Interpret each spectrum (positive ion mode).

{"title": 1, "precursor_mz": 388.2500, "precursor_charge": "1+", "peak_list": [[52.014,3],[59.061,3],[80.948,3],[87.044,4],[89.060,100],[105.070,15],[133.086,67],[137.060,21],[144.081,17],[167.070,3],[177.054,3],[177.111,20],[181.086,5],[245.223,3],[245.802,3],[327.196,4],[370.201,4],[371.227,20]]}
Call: Fragment formulas: 371.227 C20H35O4S+, 144.081 C10H10N+, 137.060 C8H9O2+. Precursor ion composition C20H38NO4S+; no structure assigned. Elutes at 3.4 min.

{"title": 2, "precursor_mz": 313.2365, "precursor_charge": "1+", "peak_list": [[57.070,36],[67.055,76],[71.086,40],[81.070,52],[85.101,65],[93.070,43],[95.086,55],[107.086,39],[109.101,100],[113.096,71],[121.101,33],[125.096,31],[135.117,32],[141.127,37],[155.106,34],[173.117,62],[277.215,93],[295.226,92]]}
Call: Fragment formulas: 277.215 C18H29O2+, 109.101 C8H13+. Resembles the [M+H]+ spectrum of FA 18:2;O (m/z 297.2424); the precursor differs by +O. Formula C18H32O4, [M+H]+. Reads as an extra oxygen (hydroxylated or oxidized form). The formula is firmer than the structure. Elutes at 3.3 min.

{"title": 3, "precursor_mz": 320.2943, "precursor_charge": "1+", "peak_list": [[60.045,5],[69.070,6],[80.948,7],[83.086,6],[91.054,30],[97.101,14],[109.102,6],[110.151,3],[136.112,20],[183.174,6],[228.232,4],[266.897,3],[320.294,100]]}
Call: Fragments: 183.174 C12H23O+, 136.112 C9H14N+, 109.102 C8H13+, 97.101 C7H13+, 91.054 C7H7+, 83.086 C6H11+. Ion formula C21H38NO+; adduct and structure open. Class: Benzene and substituted derivatives. Elutes at 3.5 min.

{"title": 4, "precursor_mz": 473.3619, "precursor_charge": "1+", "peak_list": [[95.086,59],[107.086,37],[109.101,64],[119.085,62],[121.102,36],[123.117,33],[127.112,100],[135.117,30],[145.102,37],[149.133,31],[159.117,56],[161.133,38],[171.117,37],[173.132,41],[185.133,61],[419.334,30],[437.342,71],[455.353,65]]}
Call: Peaks explained: 437.342 C30H45O2+, 127.112 C8H15O+. Ion formula C30H49O4+; adduct and structure open. Elutes at 3.5 min.

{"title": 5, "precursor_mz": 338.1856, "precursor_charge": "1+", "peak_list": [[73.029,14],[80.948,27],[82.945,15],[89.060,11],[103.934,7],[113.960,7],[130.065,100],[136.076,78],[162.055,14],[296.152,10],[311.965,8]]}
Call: Assigned ions: 162.055 C9H8NO2+, 136.076 C8H10NO+, 130.065 C9H8N+, 73.029 C3H5O2+. Likely formula C20H23N3O2 ([M+H]+, ion C20H24N3O2+). Elutes at 3.5 min.

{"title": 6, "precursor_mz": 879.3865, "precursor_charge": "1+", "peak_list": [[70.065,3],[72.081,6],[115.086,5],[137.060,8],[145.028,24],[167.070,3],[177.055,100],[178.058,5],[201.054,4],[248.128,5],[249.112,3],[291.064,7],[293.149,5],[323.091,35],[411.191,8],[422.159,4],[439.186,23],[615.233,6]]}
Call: Unassigned. Elutes at 2.8 min.

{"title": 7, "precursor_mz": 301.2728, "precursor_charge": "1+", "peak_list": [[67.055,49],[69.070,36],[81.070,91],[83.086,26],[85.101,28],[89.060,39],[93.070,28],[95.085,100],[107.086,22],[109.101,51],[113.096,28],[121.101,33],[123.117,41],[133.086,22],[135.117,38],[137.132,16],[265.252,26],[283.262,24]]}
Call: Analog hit: FA 18:1 | [M+H]+ | delta +18.0106 | +H2O. Ion formula C18H37O3+. Reads as water added: a hydrated form, or a less dehydrated ion of the same compound. The formula is firmer than the structure. Elutes at 3.2 min.

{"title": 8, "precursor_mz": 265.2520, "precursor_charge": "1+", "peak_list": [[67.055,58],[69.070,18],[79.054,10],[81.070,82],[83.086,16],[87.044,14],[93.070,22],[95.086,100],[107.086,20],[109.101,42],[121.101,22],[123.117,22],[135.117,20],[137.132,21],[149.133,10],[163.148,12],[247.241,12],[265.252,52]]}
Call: Fragments: 123.117 C9H15+, 109.101 C8H13+, 95.086 C7H11+, 93.070 C7H9+, 81.070 C6H9+, 67.055 C5H7+. Ion formula C18H33O+; adduct and structure open. Elutes at 3.2 min.

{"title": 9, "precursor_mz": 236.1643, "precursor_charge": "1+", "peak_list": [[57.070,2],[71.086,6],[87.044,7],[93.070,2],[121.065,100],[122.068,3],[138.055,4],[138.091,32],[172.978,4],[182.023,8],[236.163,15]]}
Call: Fragments: 138.091 C8H12NO+, 121.065 C8H9O+, 87.044 C4H7O2+, 71.086 C5H11+. Likely formula C14H21NO2 ([M+H]+, ion C14H22NO2+). Class: Phenols. Elutes at 2.9 min.
Chance of each structure for C14H21NO2 [M+H]+: N-hexanoyltyramine, CCCCCC(=O)NCCc1ccc(O)cc1 30%; none of these 70%

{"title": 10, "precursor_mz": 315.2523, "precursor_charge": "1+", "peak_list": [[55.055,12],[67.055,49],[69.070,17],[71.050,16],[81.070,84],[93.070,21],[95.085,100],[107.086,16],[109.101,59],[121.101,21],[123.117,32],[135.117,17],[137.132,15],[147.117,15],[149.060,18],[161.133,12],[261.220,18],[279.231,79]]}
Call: Assigned ions: 279.231 C18H31O2+, 109.101 C8H13+, 95.085 C7H11+, 81.070 C6H9+. Likely formula C18H34O4 ([M+H]+, ion C18H35O4+). Elutes at 3.8 min.
Chance of each structure for C18H34O4 [M+H]+: 18-hydroxy-(9,10)-epoxy-octadecanoate, O=C(O)CCCCCCCC1OC1CCCCCCCCO 10%; none of these 90%

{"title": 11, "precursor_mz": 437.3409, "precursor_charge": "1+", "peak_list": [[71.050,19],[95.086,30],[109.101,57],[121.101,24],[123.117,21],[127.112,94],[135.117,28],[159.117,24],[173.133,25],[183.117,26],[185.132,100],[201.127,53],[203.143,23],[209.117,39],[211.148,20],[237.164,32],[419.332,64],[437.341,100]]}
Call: Peaks explained: 419.332 C30H43O+, 237.164 C18H21+, 201.127 C14H17O+, 185.132 C14H17+, 127.112 C8H15O+, 109.101 C8H13+. Ion formula C30H45O2+; adduct and structure open. Elutes at 3.5 min.

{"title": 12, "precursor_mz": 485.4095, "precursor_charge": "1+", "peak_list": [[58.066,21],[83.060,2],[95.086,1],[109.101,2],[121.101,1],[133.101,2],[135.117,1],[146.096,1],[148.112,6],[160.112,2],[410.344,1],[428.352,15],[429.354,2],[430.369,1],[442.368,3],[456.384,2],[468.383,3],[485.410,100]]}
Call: Main product ions: 428.352 C28H46NO2+, 148.112 C10H14N+, 58.066 C3H8N+. Likely formula C31H52N2O2 ([M+H]+, ion C31H53N2O2+). Elutes at 3.3 min.

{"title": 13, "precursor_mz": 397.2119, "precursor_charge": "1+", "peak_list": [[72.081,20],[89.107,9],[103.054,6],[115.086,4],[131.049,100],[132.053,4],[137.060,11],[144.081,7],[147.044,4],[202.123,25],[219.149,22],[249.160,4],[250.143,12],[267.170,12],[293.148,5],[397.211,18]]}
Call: Likely formula C23H28N2O4 ([M+H]+, ion C23H29N2O4+). Class: Cinnamic acids and derivatives. Elutes at 2.9 min.
Chance of each structure for C23H28N2O4 [M+H]+: COc1cc(CCC(=O)NCCCCNC(=O)C=Cc2ccccc2)ccc1O (in silico) 20%; none of these 80%

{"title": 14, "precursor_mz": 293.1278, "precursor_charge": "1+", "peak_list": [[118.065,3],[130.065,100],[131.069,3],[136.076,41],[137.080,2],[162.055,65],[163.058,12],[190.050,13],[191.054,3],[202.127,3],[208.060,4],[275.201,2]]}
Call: Main product ions: 162.055 C9H8NO2+, 136.076 C8H10NO+, 130.065 C9H8N+. Likely formula C18H16N2O2 ([M+H]+, ion C18H17N2O2+). Elutes at 3.5 min.
Chance of each structure for C18H16N2O2 [M+H]+: N-(2-acetylphenyl)-2-(1H-indol-3-yl)acetamide, CC(=O)c1ccccc1NC(=O)Cc1c[nH]c2ccccc12 10%; N-(4-acetylphenyl)-2-(1H-indol-3-yl)acetamide, CC(=O)c1ccc(NC(=O)Cc2c[nH]c3ccccc23)cc1 5%; none of these 85%

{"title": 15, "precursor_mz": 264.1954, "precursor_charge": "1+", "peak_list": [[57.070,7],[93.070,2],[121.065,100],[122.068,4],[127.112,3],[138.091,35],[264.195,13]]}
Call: Fragments: 138.091 C8H12NO+, 121.065 C8H9O+, 57.070 C4H9+. [M+H]+ of C16H25NO2; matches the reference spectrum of C(CCCCCC)C(=O)NCCc1ccc(O)cc1. Elutes at 3.5 min.

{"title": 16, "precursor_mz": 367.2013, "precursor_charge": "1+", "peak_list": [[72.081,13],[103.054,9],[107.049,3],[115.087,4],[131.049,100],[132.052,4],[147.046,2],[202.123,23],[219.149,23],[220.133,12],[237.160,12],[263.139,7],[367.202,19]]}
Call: Fragment formulas: 219.149 C13H19N2O+, 131.049 C9H7O+. Likely formula C22H26N2O3 ([M+H]+, ion C22H27N2O3+). Elutes at 2.9 min.
Chance of each structure for C22H26N2O3 [M+H]+: O=C(C=Cc1ccccc1)NCCCCNC(=O)CCc1ccc(O)cc1 (in silico) 13%; O=C(C=Cc1ccccc1)NCCCCNC(=O)C(O)Cc1ccccc1 (in silico) 5%; none of these 82%

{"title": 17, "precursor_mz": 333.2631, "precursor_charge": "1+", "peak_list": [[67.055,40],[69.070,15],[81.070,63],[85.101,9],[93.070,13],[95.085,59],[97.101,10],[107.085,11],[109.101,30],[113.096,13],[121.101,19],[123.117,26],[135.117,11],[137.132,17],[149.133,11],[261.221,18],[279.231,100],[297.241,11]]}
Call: Likely formula C18H36O5 ([M+H]+, ion C18H37O5+). Class: Fatty Acyls. Elutes at 3.2 min.
Chance of each structure for C18H36O5 [M+H]+: CCCCCC(O)C(O)CC(O)CCCCCCCCC(=O)O (in silico) 5%; 9,10,13-trihydroxystearic acid, CCCCCC(O)CCC(O)C(O)CCCCCCCC(=O)O 4%; 9,12,13-trihydroxyoctadecanoic acid, CCCCCC(O)C(O)CCC(O)CCCCCCCC(=O)O (in silico) 3%; none of these 88%

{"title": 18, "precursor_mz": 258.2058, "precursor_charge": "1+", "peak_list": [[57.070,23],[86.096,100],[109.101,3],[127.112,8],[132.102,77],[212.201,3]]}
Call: Fragments: 212.201 C13H26NO+, 132.102 C6H14NO2+, 127.112 C8H15O+, 109.101 C8H13+, 86.096 C5H12N+, 57.070 C4H9+. Neutral formula C14H27NO3 ([M+H]+); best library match Leu-C8:0, SMILES CCCCCCCC(=O)NC(CC(C)C)C(=O)O. No standard was run, so an isomer is possible. Elutes at 3.7 min.

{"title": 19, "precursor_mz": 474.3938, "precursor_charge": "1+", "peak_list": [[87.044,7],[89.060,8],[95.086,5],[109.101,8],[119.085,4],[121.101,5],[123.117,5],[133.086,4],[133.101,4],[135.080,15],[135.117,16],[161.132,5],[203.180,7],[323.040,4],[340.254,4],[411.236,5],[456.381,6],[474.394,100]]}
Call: Fragments: 135.117 C10H15+, 135.080 C9H11O+, 109.101 C8H13+, 87.044 C4H7O2+. Ion formula C30H52NO3+; adduct and structure open. Class: Prenol lipids. Elutes at 3.3 min.
Chance of each structure for C30H48O3 [M+NH4]+: Betulinic Acid, C=C(C)C1CCC2(C(=O)O)CCC3(C)C(CCC4C5(C)CCC(O)C(C)(C)C5CCC43C)C12 13%; Oleanolic acid, CC1(C)CCC2(C(=O)O)CCC3(C)C(=CCC4C5(C)CCC(O)C(C)(C)C5CCC43C)C2C1 4%; none of these 83%

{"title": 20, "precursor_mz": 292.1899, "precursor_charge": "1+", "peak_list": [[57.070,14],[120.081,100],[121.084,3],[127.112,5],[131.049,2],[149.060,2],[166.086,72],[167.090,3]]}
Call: Fragments: 166.086 C9H12NO2+, 149.060 C9H9O2+, 131.049 C9H7O+, 127.112 C8H15O+, 120.081 C8H10N+, 57.070 C4H9+. [M+H]+, C17H25NO3, CCCCCCCC(=O)NC(Cc1ccccc1)C(=O)O, Phe-C8:0 [level 2] Stereochemistry is not determined. Elutes at 3.8 min.

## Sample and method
Source given for the study: environmental samples
Instrument: Q Exactive
Preparation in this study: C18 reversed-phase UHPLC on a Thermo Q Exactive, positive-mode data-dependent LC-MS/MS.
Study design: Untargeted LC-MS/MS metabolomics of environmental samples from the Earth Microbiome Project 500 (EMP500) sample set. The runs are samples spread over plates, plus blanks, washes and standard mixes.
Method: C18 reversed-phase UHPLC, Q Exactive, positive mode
Dataset: EMP 500 Metabolomics
